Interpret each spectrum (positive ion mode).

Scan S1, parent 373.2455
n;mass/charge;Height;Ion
1;84.045;41;C4H6NO+
2;85.029;30;C4H5O2+
3;86.097;100;C5H12N+
4;130.050;39;C5H8NO3+
5;140.068;69;
6;147.076;94;C5H11N2O3+
7;198.064;36;C8H10N2O4+•
8;199.183;68;
9;219.070;31;
10;256.108;61;
-> Ion C17H33N4O5+, likely [M+H]+ of C17H32N4O5; structure open. RT = 2.0 min

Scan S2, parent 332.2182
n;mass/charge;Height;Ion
1;84.045;23;C4H6NO+
2;84.081;49;C5H10N+
3;86.096;100;C5H12N+
4;87.099;11;
5;110.070;14;
6;120.082;10;C8H10N+
7;129.102;38;C6H13N2O+
8;199.182;74;C11H23N2O+ (loss of C4H7NO4)
9;203.103;11;C8H15N2O4+ (loss of C7H15NO)
10;227.176;35;C12H23N2O2+ (loss of C3H7NO3)
-> Ion C15H30N3O5+, likely [M+H]+ of C15H29N3O5; structure open. RT = 2.1 min

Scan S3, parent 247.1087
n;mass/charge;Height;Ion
1;84.081;17;C5H10N+ (loss of C8H5NO3)
2;120.082;28;C8H10N+ (loss of C5H5NO3)
3;130.064;28;
4;151.079;17;
5;156.081;100;C11H10N+ (loss of C2H5NO3)
6;174.093;22;C11H12NO+ (loss of C2H3NO2)
7;184.079;15;
8;188.070;22;C11H10NO2+ (loss of C2H5NO)
9;229.098;31;C13H13N2O2+ (loss of H2O)
10;230.084;42;
-> Composition C13H15N2O3+; not identified further. RT = 1.9 min

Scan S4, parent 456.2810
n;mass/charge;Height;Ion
1;84.044;6;C4H6NO+
2;84.081;14;C5H10N+
3;86.096;24;C5H12N+
4;110.072;8;C5H8N3+
5;129.103;8;C6H13N2O+
6;130.050;15;C5H8NO3+
7;147.076;19;C5H11N2O3+
8;244.130;100;C10H18N3O4+
9;245.132;13;
10;454.263;7;
-> Ion C21H38N5O6+, likely [M+H]+ of C21H37N5O6; structure open. RT = 2.1 min

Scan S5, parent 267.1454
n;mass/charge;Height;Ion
1;84.081;55;C5H10N+ (loss of C7H9N3O3)
2;86.097;49;C5H12N+ (loss of C7H7N3O3)
3;110.071;40;C5H8N3+ (loss of C7H11NO3)
4;112.087;21;C5H10N3+ (loss of C7H9NO3)
5;120.081;41;C8H10N+ (loss of C4H9N3O3)
6;129.102;30;C6H13N2O+ (loss of C6H6N2O2)
7;134.097;24;C9H12N+ (loss of C3H7N3O3)
8;136.112;34;C9H14N+ (loss of C3H5N3O3)
9;250.121;18;
10;267.147;100;C12H19N4O3+ (precursor)
-> Ion formula probably C12H19N4O3+. RT = 2.2 min

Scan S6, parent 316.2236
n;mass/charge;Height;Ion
1;84.081;8;C5H10N+
2;86.096;87;C5H12N+
3;129.102;6;C6H13N2O+ (loss of C9H17NO3)
4;132.102;10;C6H14NO2+ (loss of C9H16N2O2)
5;144.080;8;
6;157.134;100;C8H17N2O+ (loss of C7H13NO3)
7;158.137;9;
8;185.128;47;C9H17N2O2+ (loss of C6H13NO2)
9;203.141;7;
10;245.185;6;C12H25N2O3+ (loss of C3H5NO)
-> Ion C15H30N3O4+, likely [M+H]+ of C15H29N3O4; structure open. RT = 2.6 min.
Candidates for C15H29N3O4 [M+H]+, with the chance of each: Ala-Ile-Ile, CCC(C)C(NC(=O)C(NC(=O)C(C)N)C(C)CC)C(=O)O 8%; Ala-Ile-Leu, CCC(C)C(NC(=O)C(C)N)C(=O)NC(CC(C)C)C(=O)O 6%; Ala-Leu-Ile, CCC(C)C(NC(=O)C(CC(C)C)NC(=O)C(C)N)C(=O)O 5%; Ala-Leu-Leu, CC(C)CC(NC(=O)C(CC(C)C)NC(=O)C(C)N)C(=O)O 3%; not listed 78%

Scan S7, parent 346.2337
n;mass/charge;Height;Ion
1;84.044;7;C4H6NO+
2;84.080;24;C5H10N+
3;86.096;100;C5H12N+
4;110.071;15;C5H8N3+
5;120.080;13;
6;129.102;25;C6H13N2O+
7;175.115;7;
8;199.181;58;C11H23N2O+ (loss of C5H9NO4)
9;227.176;22;C12H23N2O2+ (loss of C4H9NO3)
10;233.151;8;C10H21N2O4+ (loss of C6H11NO)
-> Ion C16H32N3O5+, likely [M+H]+ of C16H31N3O5; structure open. Likely class: Polypeptides. RT = 2.3 min

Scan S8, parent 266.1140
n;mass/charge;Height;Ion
1;95.060;5;C5H7N2+ (loss of C7H9NO4)
2;177.089;3;
3;190.098;9;C10H12N3O+ (loss of C2H4O3)
4;202.098;45;C11H12N3O+ (loss of CH2O2 + H2O)
5;203.100;3;
6;220.109;12;C11H14N3O2+ (loss of CH2O2)
7;236.103;12;C11H14N3O3+ (loss of CH2O)
8;248.104;54;C12H14N3O3+ (loss of H2O)
9;249.107;7;
10;266.115;100;C12H16N3O4+ (precursor)
-> Ion C12H16N3O4+, likely [M+H]+ of C12H15N3O4; structure open. RT = 1.8 min

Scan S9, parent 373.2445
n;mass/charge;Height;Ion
1;84.080;56;C5H10N+
2;86.096;98;C5H12N+
3;129.102;42;C6H13N2O+
4;130.049;49;C5H8NO3+
5;140.068;34;
6;147.077;86;C5H11N2O3+
7;199.180;67;C11H23N2O+ (loss of C6H10N2O4)
8;219.070;39;
9;227.176;33;C12H23N2O2+ (loss of C5H10N2O3)
10;256.107;100;C11H16N2O5+•
-> Ion C17H33N4O5+, likely [M+H]+ of C17H32N4O5; structure open. RT = 2.0 min

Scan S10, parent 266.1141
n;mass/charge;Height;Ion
1;95.061;3;C5H7N2+ (loss of C7H9NO4)
2;177.089;5;
3;190.097;9;C10H12N3O+ (loss of C2H4O3)
4;202.098;40;C11H12N3O+ (loss of CH2O2 + H2O)
5;203.100;5;
6;220.108;11;C11H14N3O2+ (loss of CH2O2)
7;236.104;17;C11H14N3O3+ (loss of CH2O)
8;248.104;56;C12H14N3O3+ (loss of H2O)
9;249.108;8;
10;266.114;100;C12H16N3O4+ (precursor)
-> Ion C12H16N3O4+, likely [M+H]+ of C12H15N3O4; structure open. RT = 1.8 min

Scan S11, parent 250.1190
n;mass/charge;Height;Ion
1;84.081;11;C5H10N+ (loss of C7H6N2O3)
2;86.096;26;C5H12N+ (loss of C7H4N2O3)
3;95.059;4;
4;112.088;2;
5;120.082;6;C8H10N+ (loss of C4H6N2O3)
6;129.101;8;
7;176.117;3;
8;204.114;52;C11H14N3O+ (loss of CH2O2)
9;205.117;8;
10;250.119;100;C12H16N3O3+ (precursor)
-> Ion formula probably C12H16N3O3+. RT = 2.5 min

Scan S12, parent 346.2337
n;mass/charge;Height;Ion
1;84.081;18;C5H10N+
2;86.096;100;C5H12N+
3;87.099;6;
4;110.071;22;C5H8N3+
5;120.081;10;C8H10N+
6;129.102;21;C6H13N2O+
7;136.075;6;C8H10NO+
8;199.181;61;C11H23N2O+ (loss of C5H9NO4)
9;227.176;22;C12H23N2O2+ (loss of C4H9NO3)
10;233.150;7;C10H21N2O4+ (loss of C6H11NO)
-> Ion C16H32N3O5+, likely [M+H]+ of C16H31N3O5; structure open. Likely class: Polypeptides. RT = 2.3 min

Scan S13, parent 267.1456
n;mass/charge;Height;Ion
1;84.080;22;C5H10N+ (loss of C7H9N3O3)
2;86.096;30;C5H12N+ (loss of C7H7N3O3)
3;110.071;15;C5H8N3+ (loss of C7H11NO3)
4;120.081;24;C8H10N+ (loss of C4H9N3O3)
5;129.102;16;C6H13N2O+ (loss of C6H6N2O2)
6;134.096;12;C9H12N+ (loss of C3H7N3O3)
7;136.112;22;C9H14N+ (loss of C3H5N3O3)
8;195.161;25;C10H19N4+ (loss of C2O3)
9;239.151;19;C11H19N4O2+ (loss of CO)
10;267.146;100;C12H19N4O3+ (precursor)
-> Ion formula probably C12H19N4O3+. RT = 2.3 min

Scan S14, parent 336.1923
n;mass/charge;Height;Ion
1;84.081;12;C5H10N+
2;86.096;17;C5H12N+
3;110.071;12;C5H8N3+
4;120.081;57;C8H10N+
5;129.102;15;C6H13N2O+
6;143.118;100;C7H15N2O+ (loss of C10H11NO3)
7;144.123;8;
8;166.086;21;C9H12NO2+ (loss of C8H14N2O2)
9;171.114;43;C8H15N2O2+ (loss of C9H11NO2)
10;231.114;8;C13H15N2O2+ (loss of C4H11NO2)
-> Ion C17H26N3O4+, likely [M+H]+ of C17H25N3O4; structure open. RT = 2.5 min.
Candidates for C17H25N3O4 [M+H]+, with the chance of each: Gly-Leu-Phe, CC(C)CC(NC(=O)CN)C(=O)NC(Cc1ccccc1)C(=O)O 20%; Leu-Gly-Phe, CC(C)CC(N)C(=O)NCC(=O)NC(Cc1ccccc1)C(=O)O 5%; Val-Ala-Phe, CC(NC(=O)C(N)C(C)C)C(=O)NC(Cc1ccccc1)C(=O)O 4%; not listed 71%

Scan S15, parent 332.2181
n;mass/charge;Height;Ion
1;84.081;8;C5H10N+
2;86.096;97;C5H12N+
3;120.081;31;C8H10N+
4;128.106;14;
5;132.101;12;C6H14NO2+
6;164.108;8;C10H14NO+ (loss of C5H16N2O4)
7;173.129;100;C8H17N2O2+ (loss of C7H13NO3)
8;201.124;40;C9H17N2O3+ (loss of C6H13NO2)
9;219.137;17;
10;245.188;8;C12H25N2O3+ (loss of C3H5NO2)
-> Ion C15H30N3O5+, likely [M+H]+ of C15H29N3O5; structure open. RT = 2.6 min

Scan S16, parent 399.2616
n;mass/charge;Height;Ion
1;86.096;17;C5H12N+
2;120.081;4;C8H10N+
3;129.103;2;
4;143.118;10;C7H15N2O+
5;171.113;5;C8H15N2O2+
6;229.156;100;C11H21N2O3+ (loss of C8H14N2O2)
7;230.158;12;
8;231.169;2;
-> Ion C19H35N4O5+, likely [M+H]+ of C19H34N4O5; structure open. Likely class: Polypeptides. RT = 2.7 min

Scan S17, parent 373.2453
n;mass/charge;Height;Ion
1;84.080;20;C5H10N+
2;86.097;50;C5H12N+
3;129.101;30;C6H13N2O+
4;130.050;38;C5H8NO3+
5;140.070;16;C7H10NO2+
6;147.077;100;C5H11N2O3+
7;199.181;53;C11H23N2O+ (loss of C6H10N2O4)
8;219.068;21;
9;228.075;16;C9H12N2O5+•
10;256.108;51;
-> Ion C17H33N4O5+, likely [M+H]+ of C17H32N4O5; structure open. RT = 2.0 min

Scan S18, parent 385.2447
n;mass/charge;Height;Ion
1;86.096;33;C5H12N+
2;120.081;10;C8H10N+
3;127.087;56;C6H11N2O+
4;129.102;10;C6H13N2O+
5;155.082;100;C7H11N2O2+
6;229.156;30;C11H21N2O3+ (loss of C7H12N2O2)
7;240.171;23;C12H22N3O2+ (loss of C6H11NO3)
8;268.166;43;C13H22N3O3+ (loss of C5H11NO2)
9;286.177;12;C13H24N3O4+ (loss of C5H9NO)
10;385.245;23;C18H33N4O5+ (precursor)
-> Ion C18H33N4O5+, likely [M+H]+ of C18H32N4O5; structure open. Likely class: Polypeptides. RT = 2.5 min

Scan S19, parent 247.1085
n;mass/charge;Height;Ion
1;84.080;18;C5H10N+ (loss of C8H5NO3)
2;86.096;13;
3;120.081;14;C8H10N+ (loss of C5H5NO3)
4;130.067;21;
5;156.081;100;C11H10N+ (loss of C2H5NO3)
6;157.085;14;
7;174.091;14;C11H12NO+ (loss of C2H3NO2)
8;230.081;38;C13H12NO3+ (loss of NH3)
9;237.149;12;
10;247.109;30;C13H15N2O3+ (precursor)
-> Composition C13H15N2O3+; not identified further. RT = 2.0 min

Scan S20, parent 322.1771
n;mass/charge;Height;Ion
1;84.081;34;C5H10N+
2;86.097;59;C5H12N+
3;110.073;20;
4;120.080;100;C8H10N+
5;121.083;19;
6;129.102;29;C6H13N2O+ (loss of C10H11NO3)
7;130.103;12;
8;144.080;15;
9;219.149;79;C13H19N2O+ (loss of C3H5NO3)
10;247.143;22;C14H19N2O2+ (loss of C2H5NO2)
-> Ion C16H24N3O4+, likely [M+H]+ of C16H23N3O4; structure open. RT = 2.1 min.
Candidates for C16H23N3O4 [M+H]+, with the chance of each: Phe-Val-Gly, CC(C)C(NC(=O)C(N)Cc1ccccc1)C(=O)NCC(=O)O 17%; Val-Phe-Gly, CC(C)C(N)C(=O)NC(Cc1ccccc1)C(=O)NCC(=O)O 8%; Phe-Gly-Val, CC(C)C(NC(=O)CNC(=O)C(N)Cc1ccccc1)C(=O)O 4%; not listed 71%

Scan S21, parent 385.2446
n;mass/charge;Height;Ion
1;84.081;24;C5H10N+
2;86.096;56;C5H12N+
3;120.081;39;C8H10N+
4;127.087;85;C6H11N2O+
5;155.082;100;C7H11N2O2+
6;229.156;50;C11H21N2O3+ (loss of C7H12N2O2)
7;240.171;27;C12H22N3O2+ (loss of C6H11NO3)
8;268.166;40;C13H22N3O3+ (loss of C5H11NO2)
9;286.177;20;C13H24N3O4+ (loss of C5H9NO)
10;385.247;26;C18H33N4O5+ (precursor)
-> Ion C18H33N4O5+, likely [M+H]+ of C18H32N4O5; structure open. Likely class: Polypeptides. RT = 2.5 min

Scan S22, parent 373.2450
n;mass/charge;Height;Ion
1;84.081;31;C5H10N+
2;86.096;62;C5H12N+
3;129.102;27;C6H13N2O+
4;130.050;48;C5H8NO3+
5;147.077;100;C5H11N2O3+
6;198.066;24;C11H8N3O+ (loss of C6H25NO4)
7;199.181;44;C11H23N2O+ (loss of C6H10N2O4)
8;219.070;44;
9;256.107;66;C11H16N2O5+•
10;260.164;21;
-> Ion C17H33N4O5+, likely [M+H]+ of C17H32N4O5; structure open. RT = 2.0 min

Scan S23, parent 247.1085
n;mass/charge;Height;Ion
1;120.081;18;C8H10N+ (loss of C5H5NO3)
2;128.062;15;C10H8+•
3;129.070;31;C10H9+ (loss of C3H6N2O3)
4;130.065;52;C9H8N+ (loss of C4H7NO3)
5;146.061;17;C9H8NO+ (loss of C4H7NO2)
6;156.080;100;C11H10N+ (loss of C2H5NO3)
7;157.086;25;
8;184.075;17;C12H10NO+ (loss of CH5NO2)
9;202.098;21;
10;247.112;24;
-> Ion C13H15N2O3+, likely [M+H]+ of C13H14N2O3; structure open. RT = 1.9 min.
Candidates for C13H14N2O3 [M+H]+, with the chance of each: O=CNC(CCc1c[nH]c2ccccc12)C(=O)O (in silico) 12%; O=C(O)C1Cc2c([nH]c3ccccc23)C(CO)N1 9%; 3-(1,2-dihydroquinolin-4-yl)-2-formamidopropanoic acid, O=CNC(CC1=CCNc2ccccc21)C(=O)O 4%; NC1CCc2cccc3c2N(C1=O)C(C(=O)O)C3 4%; not listed 71%

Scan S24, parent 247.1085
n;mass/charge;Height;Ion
1;84.081;77;C5H10N+ (loss of C8H5NO3)
2;86.097;56;
3;110.072;78;
4;120.081;39;C8H10N+ (loss of C5H5NO3)
5;129.068;24;
6;129.102;44;
7;156.080;100;C11H10N+ (loss of C2H5NO3)
8;157.084;29;
9;174.093;29;C11H12NO+ (loss of C2H3NO2)
10;247.108;27;C13H15N2O3+ (precursor)
-> Composition C13H15N2O3+; not identified further. RT = 2.2 min

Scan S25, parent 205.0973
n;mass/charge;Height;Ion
1;118.063;6;
2;120.068;18;
3;132.081;6;C9H10N+ (loss of C2H3NO2)
4;142.065;4;C10H8N+ (loss of CH5NO2)
5;143.074;6;
6;144.081;5;C10H10N+ (loss of CH3NO2)
7;146.059;28;C9H8NO+ (loss of C2H5NO)
8;159.091;6;C10H11N2+ (loss of CH2O2)
9;188.071;100;C11H10NO2+ (loss of NH3)
10;189.075;7;
-> [M+H]+ of C11H12N2O2. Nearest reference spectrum Tryptophan, NC(Cc1c[nH]c2ccccc12)C(=O)O; the fit is partial, so an isomer is as likely. Could also be O=C(O)CNCc1c[nH]c2ccccc12. Class: Organoheterocyclic compounds / Indoles and derivatives. RT = 1.6 min

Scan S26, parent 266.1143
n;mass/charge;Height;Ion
1;95.060;3;C5H7N2+ (loss of C7H9NO4)
2;177.090;5;C9H11N3O+•
3;190.098;9;C10H12N3O+ (loss of C2H4O3)
4;202.098;39;C11H12N3O+ (loss of CH2O2 + H2O)
5;203.102;6;
6;220.108;10;C11H14N3O2+ (loss of CH2O2)
7;236.104;12;C11H14N3O3+ (loss of CH2O)
8;248.104;50;C12H14N3O3+ (loss of H2O)
9;249.106;7;
10;266.115;100;C12H16N3O4+ (precursor)
-> Ion C12H16N3O4+, likely [M+H]+ of C12H15N3O4; structure open. RT = 1.8 min

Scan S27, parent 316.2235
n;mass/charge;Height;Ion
1;86.096;82;C5H12N+
2;87.100;4;
3;120.081;6;C8H10N+ (loss of C7H20N2O4)
4;132.102;7;C6H14NO2+ (loss of C9H16N2O2)
5;157.134;100;C8H17N2O+ (loss of C7H13NO3)
6;158.138;12;
7;169.076;5;C11H9N2+ (loss of C4H21NO4)
8;185.129;41;C9H17N2O2+ (loss of C6H13NO2)
9;186.132;6;
10;245.187;5;C12H25N2O3+ (loss of C3H5NO)
-> Ion C15H30N3O4+, likely [M+H]+ of C15H29N3O4; structure open. RT = 2.5 min.
Candidates for C15H29N3O4 [M+H]+, with the chance of each: Ala-Ile-Ile, CCC(C)C(NC(=O)C(NC(=O)C(C)N)C(C)CC)C(=O)O 8%; Ala-Ile-Leu, CCC(C)C(NC(=O)C(C)N)C(=O)NC(CC(C)C)C(=O)O 6%; Ala-Leu-Ile, CCC(C)C(NC(=O)C(CC(C)C)NC(=O)C(C)N)C(=O)O 5%; Ala-Leu-Leu, CC(C)CC(NC(=O)C(CC(C)C)NC(=O)C(C)N)C(=O)O 3%; not listed 78%

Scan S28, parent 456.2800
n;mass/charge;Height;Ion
1;84.080;8;C5H10N+
2;86.097;11;C5H12N+
3;129.103;12;C6H13N2O+
4;147.076;12;C5H11N2O3+
5;185.164;6;
6;244.130;100;C10H18N3O4+
7;245.131;10;
8;373.180;7;
9;421.197;6;
10;454.255;6;
-> Ion C21H38N5O6+, likely [M+H]+ of C21H37N5O6; structure open. RT = 2.1 min

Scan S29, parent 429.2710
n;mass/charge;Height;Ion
1;84.081;13;C5H10N+
2;86.096;30;C5H12N+
3;120.081;7;C8H10N+
4;129.102;16;C6H13N2O+
5;199.181;13;C11H23N2O+
6;203.103;100;C8H15N2O4+
7;204.108;8;
8;227.176;7;C12H23N2O2+
9;343.167;8;
10;391.186;7;
-> Ion C20H37N4O6+, likely [M+H]+ of C20H36N4O6; structure open. Likely class: Polypeptides. RT = 2.3 min

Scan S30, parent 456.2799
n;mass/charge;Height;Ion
1;84.044;6;C4H6NO+
2;84.081;10;C5H10N+
3;86.096;20;C5H12N+
4;110.070;6;
5;130.051;8;C5H8NO3+
6;147.077;14;C5H11N2O3+
7;185.165;5;C10H21N2O+
8;244.130;100;C10H18N3O4+
9;245.136;11;
10;421.204;5;
-> Ion C21H38N5O6+, likely [M+H]+ of C21H37N5O6; structure open. RT = 2.1 min

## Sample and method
Species: Eggerthella lenta
Acquired on: maXis
Preparation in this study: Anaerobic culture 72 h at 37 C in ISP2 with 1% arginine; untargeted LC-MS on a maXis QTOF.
Medium: ISP2 with 1% arginine
Method: maXis
Setting: anaerobic, 37 C
Strain: 1160AFAAUCSF
Time: 72 h
Project: UCSF E lenta cultures of 30 isolates
Tags: culture
Repository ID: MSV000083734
